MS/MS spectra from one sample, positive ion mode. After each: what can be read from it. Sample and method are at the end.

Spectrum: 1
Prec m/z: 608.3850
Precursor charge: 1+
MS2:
229.1557 | 0.06
207.1142 | 0.05
177.1125 | 0.13 C8H17O4+
136.0763 | 0.05
133.0861 | 0.63 C6H13O3+
91.8880 | 0.08
89.0599 | 1.00 C4H9O2+
87.0441 | 0.13 C4H7O2+
86.0971 | 0.05
70.0656 | 0.16
$$$$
Composition C26H58NO14+; not identified further. Likely class: Organooxygen compounds. RT 5.3 min.

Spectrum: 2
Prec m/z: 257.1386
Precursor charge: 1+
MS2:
257.1369 | 0.32 C13H21O5+ (precursor)
239.1281 | 1.00 C13H19O4+ loss of H2O
221.1177 | 0.45 C13H17O3+ loss of 2 H2O
203.1068 | 0.18 C13H15O2+ loss of 3 H2O
193.1227 | 0.25 C12H17O2+ loss of CH2O2 + H2O
175.1120 | 0.38 C12H15O+ loss of CH6O4
157.1015 | 0.21 C12H13+
147.1170 | 0.58 C11H15+
133.1012 | 0.22 C10H13+
119.0858 | 0.22 C9H11+
109.0286 | 0.30 C6H5O2+
107.0493 | 0.23 C7H7O+
105.0702 | 0.16 C8H9+
81.0702 | 0.26 C6H9+
$$$$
Composition C13H21O5+; not identified further. RT 5.4 min.

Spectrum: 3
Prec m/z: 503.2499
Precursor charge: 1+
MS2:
209.1539 | 1.00 C13H21O2+
165.1277 | 0.15 C11H17O+
151.1121 | 0.16 C10H15O+
137.0598 | 0.11 C8H9O2+
85.0286 | 0.06 C4H5O2+
$$$$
C24H39O11+; most likely C24H38O11 as [M+H]+. No structure assigned. Likely class: Fatty Acyls. RT 5.4 min.

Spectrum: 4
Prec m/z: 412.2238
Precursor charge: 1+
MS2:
247.1444 | 0.22 C14H19N2O2+
219.1495 | 0.72 C13H19N2O+
166.0866 | 0.07 C9H12NO2+
120.0809 | 1.00 C8H10N+
72.0811 | 0.34 C4H10N+
$$$$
C23H30N3O4+; most likely C23H29N3O4 as [M+H]+. No structure assigned. RT 5.4 min.
Chance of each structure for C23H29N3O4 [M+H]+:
  0.30 Val-Phe-Phe, CC(C)C(N)C(=O)NC(Cc1ccccc1)C(=O)NC(Cc1ccccc1)C(=O)O
  0.04 Phe-Val-Phe, CC(C)C(NC(=O)C(N)Cc1ccccc1)C(=O)NC(Cc1ccccc1)C(=O)O
  0.66 other

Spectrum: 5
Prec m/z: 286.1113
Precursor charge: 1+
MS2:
286.1102 | 0.18 C13H20NO4S+ (precursor)
197.0632 | 0.14 C10H13O2S+ loss of C3H7NO2
181.0682 | 0.07 C10H13OS+
179.0530 | 0.08 C10H11OS+
165.0913 | 0.30 C10H13O2+
164.1075 | 0.05 C10H14NO+
151.0578 | 1.00 C9H11S+
151.0215 | 0.05 C8H7OS+
147.0809 | 0.06 C10H11O+
122.0272 | 0.07 C3H8NO2S+
119.0857 | 0.16 C9H11+
111.0442 | 0.06 C6H7O2+
95.0129 | 0.08 C5H3O2+
88.0395 | 0.07 C3H6NO2+
$$$$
Ion formula probably C13H20NO4S+. RT 5.4 min.

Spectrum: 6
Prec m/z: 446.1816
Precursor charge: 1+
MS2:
284.1285 | 0.65 C17H18NO3+
147.0442 | 1.00 C9H7O2+
121.0649 | 0.16 C8H9O+
85.0286 | 0.05 C4H5O2+
$$$$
Composition C23H28NO8+; not identified further. RT 5.5 min.

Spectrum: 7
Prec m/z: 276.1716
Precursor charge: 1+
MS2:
276.1713 | 0.08 C15H22N3O2+ (precursor)
232.1811 | 1.00 C14H22N3+ loss of CO2
188.1435 | 0.05 C13H18N+ loss of C2H4N2O2
162.1026 | 0.06 C9H12N3+
150.1280 | 0.15 C10H16N+
138.1279 | 0.12 C9H16N+
95.0605 | 0.33 C5H7N2+
94.0653 | 0.05 C6H8N+
$$$$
Composition C15H22N3O2+; not identified further. RT 5.5 min.
Chance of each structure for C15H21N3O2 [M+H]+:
  0.12 CCCCCc1cccn1C(Cc1cnc[nH]1)C(=O)O (in silico)
  0.88 other

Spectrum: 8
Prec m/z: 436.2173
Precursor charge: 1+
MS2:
231.0499 | 0.14 C9H11O7+
145.0496 | 0.24 C6H9O4+
135.1170 | 0.83 C10H15+
127.0391 | 0.57 C6H7O3+
109.0283 | 0.17 C6H5O2+
107.0857 | 1.00 C8H11+
105.0183 | 0.47 C3H5O4+
97.0286 | 0.26 C5H5O2+
95.0855 | 0.15 C7H11+
93.0700 | 0.79 C7H9+
87.0079 | 0.15 C3H3O3+
85.0286 | 0.56 C4H5O2+
81.0702 | 0.12 C6H9+
69.0339 | 0.13 C4H5O+
$$$$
C19H34NO10+; most likely C19H30O10 as [M+NH4]+. No structure assigned. RT 5.5 min.
Chance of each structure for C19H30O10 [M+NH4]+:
  0.11 CC(C)C1=CC(OC2OC(COC(=O)CC(=O)O)C(O)C(O)C2O)C(C)(O)CC1
  0.04 CC(C)C1=C(OC2OC(COC(=O)CC(=O)O)C(O)C(O)C2O)CC(C)(O)CC1
  0.85 other

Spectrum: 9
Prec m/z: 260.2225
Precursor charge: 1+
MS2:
260.2224 | 1.00 C14H30NO3+ (precursor)
242.2120 | 0.10 C14H28NO2+ loss of H2O
224.2013 | 0.23 C14H26NO+ loss of 2 H2O
207.1390 | 0.02
200.2007 | 0.03 C12H26NO+ loss of C2H4O2
198.2219 | 0.24 C13H28N+ loss of CH2O3
109.1013 | 0.03 C8H13+
97.1012 | 0.04 C7H13+
95.0858 | 0.05 C7H11+
83.0858 | 0.05 C6H11+
81.0702 | 0.03 C6H9+
69.0702 | 0.06 C5H9+
67.0547 | 0.02 C5H7+
55.0548 | 0.03 C4H7+
$$$$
C14H30NO3+; most likely C14H29NO3 as [M+H]+. No structure assigned. RT 5.5 min.
Chance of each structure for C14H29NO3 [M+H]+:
  0.14 NCCCCCCCCCCCC(O)CC(=O)O (in silico)
  0.86 other

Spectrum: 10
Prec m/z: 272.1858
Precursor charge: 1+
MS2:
272.1855 | 0.30 C14H26NO4+ (precursor)
254.1755 | 0.15 C14H24NO3+ loss of H2O
226.1812 | 0.06 C13H24NO2+ loss of CH2O2
158.9614 | 0.05
128.9512 | 0.04
116.0707 | 1.00 C5H10NO2+
95.0857 | 0.05 C7H11+
70.0655 | 0.47 C4H8N+
$$$$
Composition C14H26NO4+; not identified further. Likely class: Carboxylic acids and derivatives. RT 5.5 min.

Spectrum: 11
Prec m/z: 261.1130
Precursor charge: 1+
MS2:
261.1120 | 0.08 C15H17O4+ (precursor)
243.1018 | 1.00 C15H15O3+ loss of H2O
225.0912 | 0.41 C15H13O2+ loss of 2 H2O
199.1116 | 0.16 C14H15O+ loss of CH2O3
171.0807 | 0.07 C12H11O+ loss of C3H6O3
158.0729 | 0.07
86.0967 | 0.04
$$$$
Composition C15H17O4+; not identified further. RT 5.5 min.

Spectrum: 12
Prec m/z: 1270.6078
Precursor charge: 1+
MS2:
443.3174 | 0.17 C28H43O4+
273.2217 | 0.18 C19H29O+
255.2114 | 0.20 C19H27+
145.0494 | 0.47 C6H9O4+
135.0808 | 0.40 C9H11O+
127.0391 | 0.44 C6H7O3+
121.0648 | 0.20 C8H9O+
115.0389 | 0.40 C5H7O3+
97.0285 | 0.58 C5H5O2+
91.0390 | 0.18 C3H7O3+
85.0286 | 1.00 C4H5O2+
73.0288 | 0.34 C3H5O2+
70.0656 | 0.32
69.0339 | 0.34 C4H5O+
$$$$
Composition C58H96NO29+; not identified further. RT 5.6 min.

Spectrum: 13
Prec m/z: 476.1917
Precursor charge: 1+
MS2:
314.1390 | 0.64 C18H20NO4+
177.0549 | 1.00 C10H9O3+
145.0286 | 0.16 C9H5O2+
121.0650 | 0.18 C8H9O+
91.8884 | 0.06
86.0970 | 0.05 C5H12N+
$$$$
C24H30NO9+; most likely C24H29NO9 as [M+H]+. No structure assigned. Likely class: Organooxygen compounds. RT 5.6 min.
Chance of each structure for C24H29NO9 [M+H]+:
  0.47 COc1cc(C=CC(=O)NCCc2ccc(O)cc2)ccc1OC1OC(CO)C(O)C(O)C1O
  0.30 N-feruloyl tyramine-4-O-glucoside, COc1cc(C=CC(=O)NCCc2ccc(OC3OC(CO)C(O)C(O)C3O)cc2)ccc1O
  0.23 other

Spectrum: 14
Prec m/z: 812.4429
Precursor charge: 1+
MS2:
271.2057 | 0.30 C19H27O+
253.1955 | 1.00 C19H25+
161.0965 | 0.20 C11H13O+
159.1172 | 0.24 C12H15+
157.1015 | 0.48 C12H13+
147.1169 | 0.26 C11H15+
145.1013 | 0.19 C11H13+
121.1013 | 0.19 C9H13+
121.0649 | 0.41 C8H9O+
97.0286 | 0.29 C5H5O2+
91.0391 | 0.27 C3H7O3+
85.0286 | 0.47 C4H5O2+
70.0655 | 0.78 C4H8N+
61.0290 | 0.19 C2H5O2+
$$$$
Composition C41H66NO15+; not identified further. RT 5.6 min.

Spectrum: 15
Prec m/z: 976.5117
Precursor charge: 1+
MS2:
255.2110 | 0.49 C19H27+
161.1325 | 0.18 C12H17+
147.1169 | 0.11 C11H15+
145.0496 | 0.17 C6H9O4+
127.0392 | 0.31 C6H7O3+
121.0650 | 0.13 C8H9O+
109.0285 | 0.13 C6H5O2+
97.0285 | 0.39 C5H5O2+
91.0391 | 0.09 C3H7O3+
85.0286 | 1.00 C4H5O2+
81.0338 | 0.10 C5H5O+
70.0655 | 0.30
69.0339 | 0.27 C4H5O+
61.0289 | 0.13 C2H5O2+
$$$$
Composition C47H78NO20+; not identified further. RT 5.6 min.

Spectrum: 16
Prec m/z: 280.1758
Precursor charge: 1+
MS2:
245.1387 | 0.87 C12H21O5+ loss of H2O + NH3
227.1281 | 1.00 C12H19O4+ loss of 2 H2O + NH3
189.1125 | 0.49 C9H17O4+ loss of C3H9NO2
171.1018 | 0.23 C9H15O3+
125.0965 | 0.42 C8H13O+
107.0856 | 0.07 C8H11+
97.1013 | 0.31 C7H13+
83.0860 | 0.05 C6H11+
81.0701 | 0.04 C6H9+
67.0546 | 0.05 C5H7+
55.0549 | 0.05 C4H7+
$$$$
C12H26NO6+; most likely C12H22O6 as [M+NH4]+. No structure assigned. RT 5.6 min.

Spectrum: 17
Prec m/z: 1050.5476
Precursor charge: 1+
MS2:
273.2230 | 0.21
255.2109 | 0.55 C19H27+
163.0601 | 0.17 C6H11O5+
161.1326 | 0.19 C12H17+
145.0496 | 0.48 C6H9O4+
127.0392 | 0.41 C6H7O3+
115.0391 | 0.36 C5H7O3+
112.0757 | 0.28 C6H10NO+
97.0285 | 0.71 C5H5O2+
91.8891 | 0.14
85.0286 | 1.00 C4H5O2+
84.0810 | 0.23
73.0288 | 0.32 C3H5O2+
69.0339 | 0.26 C4H5O+
$$$$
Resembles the [M+H]+ spectrum of Tomatine (CC1CCC2(NC1)OC1CC3C4CCC5CC(OC6OC(CO)C(OC7OC(CO)C(O)C(OC8OCC(O)C(O)C8O)C7OC7OC(CO)C(O)C(O)C7O)C(O)C6O)CCC5(C)C4CCC3(C)C1C2C, m/z 1034.5530); the precursor differs by +O. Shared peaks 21, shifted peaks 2. Formula C50H83NO22, [M+H]+. Treat the relationship as a lead only. RT 5.7 min.

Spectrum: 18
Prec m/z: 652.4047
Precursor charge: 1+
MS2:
652.4060 | 0.19 C35H58NO10+ (precursor)
592.3852 | 0.37 C33H54NO8+ loss of C2H4O2
472.3421 | 0.11 C29H46NO4+
430.3321 | 0.48 C27H44NO3+
412.3213 | 0.57 C27H42NO2+
383.2948 | 0.35 C26H39O2+
273.2216 | 1.00 C19H29O+
255.2111 | 0.41 C19H27+
161.1326 | 0.40 C12H17+
161.0964 | 0.16 C11H13O+
147.1170 | 0.11 C11H15+
121.0649 | 0.17 C8H9O+
85.0286 | 0.15 C4H5O2+
70.0655 | 0.45 C4H8N+
$$$$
C35H58NO10+; most likely C35H57NO10 as [M+H]+. No structure assigned. Likely class: Steroids and steroid derivatives. RT 5.7 min.
Chance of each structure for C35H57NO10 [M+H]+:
  0.11 CC(=O)OC1CC(CO)CNC12OC1CC3C4CCC5CC(OC6OC(CO)C(O)C(O)C6O)CCC5(C)C4CCC3(C)C1C2C (in silico)
  0.89 other

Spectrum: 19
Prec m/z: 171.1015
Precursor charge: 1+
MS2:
130.0500 | 0.11
125.0962 | 0.30 C8H13O+ loss of CH2O2
107.0856 | 0.22 C8H11+ loss of CH2O2 + H2O
97.1013 | 1.00 C7H13+ loss of C2H2O3
84.0446 | 0.07
83.0858 | 0.56 C6H11+ loss of C3H4O3
83.0494 | 0.05 C5H7O+ loss of C4H8O2
81.0702 | 0.18 C6H9+ loss of C3H6O3
79.0545 | 0.18 C6H7+ loss of C3H8O3
69.0703 | 0.15 C5H9+
69.0339 | 0.09 C4H5O+
67.0547 | 0.14 C5H7+
55.0548 | 0.92 C4H7+
55.0184 | 0.08 C3H3O+
$$$$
Composition C9H15O3+; not identified further. Likely class: Lactones. RT 5.9 min.

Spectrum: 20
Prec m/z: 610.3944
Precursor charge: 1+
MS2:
610.3956 | 0.27 C33H56NO9+ (precursor)
592.3854 | 0.66 C33H54NO8+ loss of H2O
435.2747 | 0.10 C25H39O6+
255.2110 | 1.00 C19H27+
161.1328 | 0.36 C12H17+
159.1174 | 0.11 C12H15+
156.1020 | 0.13 C8H14NO2+
147.1172 | 0.18 C11H15+
128.0711 | 0.11 C6H10NO2+
121.0651 | 0.10 C8H9O+
100.0758 | 0.24 C5H10NO+
97.0286 | 0.10 C5H5O2+
91.0392 | 0.14 C3H7O3+
85.0285 | 0.11 C4H5O2+
$$$$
Composition C33H56NO9+; not identified further. Likely class: Steroids and steroid derivatives. RT 5.9 min.

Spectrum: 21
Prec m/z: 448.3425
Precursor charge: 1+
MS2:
448.3426 | 0.38 C27H46NO4+ (precursor)
430.3320 | 1.00 C27H44NO3+ loss of H2O
383.2943 | 0.06 C26H39O2+ loss of CH7NO2
273.2213 | 0.32 C19H29O+
255.2108 | 0.11 C19H27+
161.1326 | 0.13 C12H17+
$$$$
Composition C27H46NO4+; not identified further. Likely class: Steroids and steroid derivatives. RT 5.9 min.

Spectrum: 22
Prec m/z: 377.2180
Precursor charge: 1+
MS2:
267.1231 | 0.09
189.1124 | 1.00 C9H17O4+
179.1077 | 0.04 C11H15O2+
171.1016 | 0.39 C9H15O3+
125.0963 | 0.29 C8H13O+
107.0856 | 0.07 C8H11+
97.1013 | 0.25 C7H13+
$$$$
Composition C18H33O8+; not identified further. Likely class: Fatty Acyls. RT 5.9 min.

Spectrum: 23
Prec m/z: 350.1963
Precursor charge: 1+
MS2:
350.1967 | 0.39 C19H28NO5+ (precursor)
304.1910 | 1.00 C18H26NO3+ loss of CH2O2
286.1805 | 0.44 C18H24NO2+ loss of CH2O2 + H2O
268.1698 | 0.07 C18H22NO+ loss of CH6O4
120.0809 | 0.07 C8H10N+
$$$$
C19H28NO5+; most likely C19H27NO5 as [M+H]+. No structure assigned. Likely class: Carboxylic acids and derivatives. RT 5.9 min.

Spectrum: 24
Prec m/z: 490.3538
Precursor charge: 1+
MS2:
490.3532 | 0.54 C29H48NO5+ (precursor)
430.3323 | 1.00 C27H44NO3+ loss of C2H4O2
412.3240 | 0.14
383.2961 | 0.26 C26H39O2+
337.1151 | 0.08
273.2225 | 0.52 C19H29O+
255.2113 | 0.18 C19H27+
165.0920 | 0.08 C10H13O2+
161.1331 | 0.21 C12H17+
123.0802 | 0.09 C8H11O+
121.1012 | 0.08 C9H13+
121.0652 | 0.07 C8H9O+
91.8896 | 0.20
70.0656 | 0.14 C4H8N+
$$$$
C29H48NO5+; most likely C29H47NO5 as [M+H]+. No structure assigned. Likely class: Steroids and steroid derivatives. RT 6.0 min.
Chance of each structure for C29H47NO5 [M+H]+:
  0.17 CC(=O)OC1CC(CO)CNC12OC1CC3C4CCC5CC(O)CCC5(C)C4CCC3(C)C1C2C (in silico)
  0.83 other

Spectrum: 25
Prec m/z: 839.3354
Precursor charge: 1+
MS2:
627.2463 | 0.25
474.1658 | 0.32 C26H24N3O6+
415.1525 | 0.18 C24H21N3O4+•
357.1445 | 0.25 C19H21N2O5+
325.1191 | 0.69 C18H17N2O4+
303.1342 | 0.94 C16H19N2O4+
287.1034 | 0.13 C15H15N2O4+
285.1238 | 0.41 C16H17N2O3+
273.1234 | 0.18 C15H17N2O3+
243.1134 | 0.15 C14H15N2O2+
204.0660 | 1.00 C11H10NO3+
190.0512 | 0.26
166.0863 | 0.49 C9H12NO2+
138.0917 | 0.13 C8H12NO+
$$$$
C41H51N4O15+; most likely C41H50N4O15 as [M+H]+. No structure assigned. Likely class: Tetrapyrroles and derivatives. RT 6.1 min.
Chance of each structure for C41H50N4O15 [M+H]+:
  0.30 Ep-PxB-2, COC(=O)C1C(=O)c2c([nH]c(Cc3[nH]c(C=O)c(C)c3CCOC3OC(CO)C(O)C(O)C3O)c2C)C1c1[nH]c(C=C2NC(=O)C(C(O)CO)=C2C)c(C)c1CCC(=O)O
  0.70 other

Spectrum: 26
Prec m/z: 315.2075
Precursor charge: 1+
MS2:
315.2073 | 0.17 C19H27N2O2+ (precursor)
298.1806 | 1.00 C19H24NO2+ loss of NH3
286.1806 | 0.35 C18H24NO2+ loss of CH3N
144.0811 | 0.23 C10H10N+
$$$$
C19H27N2O2+; most likely C19H26N2O2 as [M+H]+. No structure assigned. RT 6.1 min.
Chance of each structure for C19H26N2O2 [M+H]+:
  0.17 O=C(O)CCCCCCCC1NCCc2c1[nH]c1ccccc21 (in silico)
  0.83 other

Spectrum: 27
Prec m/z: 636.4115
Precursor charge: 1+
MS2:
636.4105 | 0.15 C35H58NO9+ (precursor)
576.3906 | 0.45 C33H54NO7+ loss of C2H4O2
435.2753 | 0.15 C25H39O6+
255.2111 | 1.00 C19H27+
163.1124 | 0.17 C11H15O+
161.1325 | 0.34 C12H17+
159.1168 | 0.12 C12H15+
149.0964 | 0.34 C10H13O+
147.1168 | 0.17 C11H15+
145.1015 | 0.13 C11H13+
131.0858 | 0.19 C10H11+
91.0390 | 0.12 C3H7O3+
85.0286 | 0.14 C4H5O2+
84.0810 | 0.13 C5H10N+
$$$$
C35H58NO9+; most likely C35H57NO9 as [M+H]+. No structure assigned. Likely class: Steroids and steroid derivatives. RT 6.1 min.
Chance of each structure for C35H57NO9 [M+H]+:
  0.18 CC(=O)OC1CC(C)CNC12OC1CC3C4CCC5CC(OC6OC(CO)C(O)C(O)C6O)CCC5(C)C4CCC3(C)C1C2C (in silico)
  0.82 other

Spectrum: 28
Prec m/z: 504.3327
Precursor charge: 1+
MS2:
504.3326 | 0.38 C29H46NO6+ (precursor)
444.3114 | 0.76 C27H42NO4+ loss of C2H4O2
426.3011 | 0.07 C27H40NO3+ loss of C2H6O3
415.2853 | 0.08 C26H39O4+ loss of C3H7NO2
273.2216 | 1.00 C19H29O+
255.2110 | 0.29 C19H27+
210.1124 | 0.06 C11H16NO3+
192.1020 | 0.08 C11H14NO2+
179.0707 | 0.07 C10H11O3+
164.1069 | 0.06 C10H14NO+
161.1328 | 0.26 C12H17+
147.1170 | 0.06 C11H15+
114.0549 | 0.09 C5H8NO2+
100.0394 | 0.18 C4H6NO2+
$$$$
C29H46NO6+; most likely C29H45NO6 as [M+H]+. No structure assigned. Likely class: Steroids and steroid derivatives. RT 6.1 min.
Chance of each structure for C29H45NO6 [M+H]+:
  0.11 CC(=O)OC1CC(C(=O)O)CNC12OC1CC3C4CCC5CC(O)CCC5(C)C4CCC3(C)C1C2C (in silico)
  0.89 other

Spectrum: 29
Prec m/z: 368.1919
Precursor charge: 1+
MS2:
231.0506 | 0.24
189.0393 | 0.05 C7H9O6+
159.0292 | 0.13 C6H7O5+
145.0499 | 0.29 C6H9O4+
127.0392 | 0.85 C6H7O3+
109.0286 | 0.24 C6H5O2+
108.0443 | 0.04
105.0185 | 1.00 C3H5O4+
99.0442 | 0.12 C5H7O2+
97.0286 | 0.30 C5H5O2+
87.0079 | 0.30 C3H3O3+
85.0287 | 0.85 C4H5O2+
81.0337 | 0.12 C5H5O+
69.0339 | 0.19 C4H5O+
$$$$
C15H30NO9+; most likely C15H26O9 as [M+NH4]+. No structure assigned. Likely class: Fatty Acyls. RT 6.2 min.
Chance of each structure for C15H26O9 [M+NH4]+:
  0.18 CCCCCCOC1OC(COC(=O)CC(=O)O)C(O)C(O)C1O (in silico)
  0.82 other

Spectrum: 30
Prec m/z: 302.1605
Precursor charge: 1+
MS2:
284.1497 | 0.04 C14H22NO5+ loss of H2O
155.1068 | 1.00 C9H15O2+
148.0606 | 0.37 C5H10NO4+
137.0963 | 0.23 C9H13O+
130.0501 | 0.17 C5H8NO3+
119.0857 | 0.15 C9H11+
113.0599 | 0.05 C6H9O2+
109.1014 | 0.16 C8H13+
102.0553 | 0.11 C4H8NO2+
95.0857 | 0.34 C7H11+
93.0701 | 0.10 C7H9+
85.0285 | 0.06 C4H5O2+
84.0447 | 0.09 C4H6NO+
$$$$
C14H24NO6+; most likely C14H23NO6 as [M+H]+. No structure assigned. Likely class: Carboxylic acids and derivatives. RT 6.3 min.

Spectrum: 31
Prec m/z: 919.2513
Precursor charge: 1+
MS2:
303.0503 | 1.00 C15H11O7+
291.0866 | 0.13 C15H15O6+
245.0811 | 0.07 C14H13O4+
189.0911 | 0.04 C12H13O2+
177.0549 | 0.69 C10H9O3+
167.0341 | 0.24 C8H7O4+
149.0236 | 0.04 C8H5O3+
145.0286 | 0.11 C9H5O2+
97.0286 | 0.22 C5H5O2+
85.0286 | 0.07 C4H5O2+
$$$$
Composition C42H47O23+; not identified further. Likely class: Flavonoids. RT 6.3 min.

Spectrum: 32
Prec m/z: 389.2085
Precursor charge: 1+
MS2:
389.2078 | 0.17 C21H29N2O5+ (precursor)
371.1969 | 0.06
343.2024 | 0.15 C20H27N2O3+ loss of CH2O2
325.1920 | 0.05
212.1284 | 0.06 C11H18NO3+
194.1180 | 0.05
188.0709 | 1.00 C11H10NO2+
146.0602 | 0.38 C9H8NO+
144.0809 | 0.07 C10H10N+
132.0809 | 0.34 C9H10N+
$$$$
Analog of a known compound (CCC(C)C(NC(Cc1c[nH]c2ccccc12)C(=O)O)C(=O)O); mass difference +70.0419, +C4H6O. 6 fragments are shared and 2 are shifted. So [M+H]+ of C21H28N2O5. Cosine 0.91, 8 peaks. RT 6.3 min.

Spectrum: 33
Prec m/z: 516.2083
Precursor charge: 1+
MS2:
283.1177 | 0.41 C14H19O6+
281.1023 | 0.29 C14H17O6+
175.0967 | 1.00 C8H15O4+
173.0808 | 0.15 C8H13O4+
163.0394 | 0.58 C9H7O3+
157.0861 | 0.56 C8H13O3+
155.0707 | 0.13 C8H11O3+
137.0598 | 0.72 C8H9O2+
127.0391 | 0.26 C6H7O3+
111.0806 | 0.29 C7H11O+
109.0649 | 0.18 C7H9O+
109.0284 | 0.37 C6H5O2+
97.0286 | 0.12 C5H5O2+
83.0858 | 0.40 C6H11+
$$$$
C23H34NO12+; most likely C23H30O12 as [M+NH4]+. No structure assigned. RT 6.3 min.

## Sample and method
Instrument: Q Exactive
Material: Tomato
Extract: methanol-water 1:1
Method: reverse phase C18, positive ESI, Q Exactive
Dataset: Burger ingredients common human diet
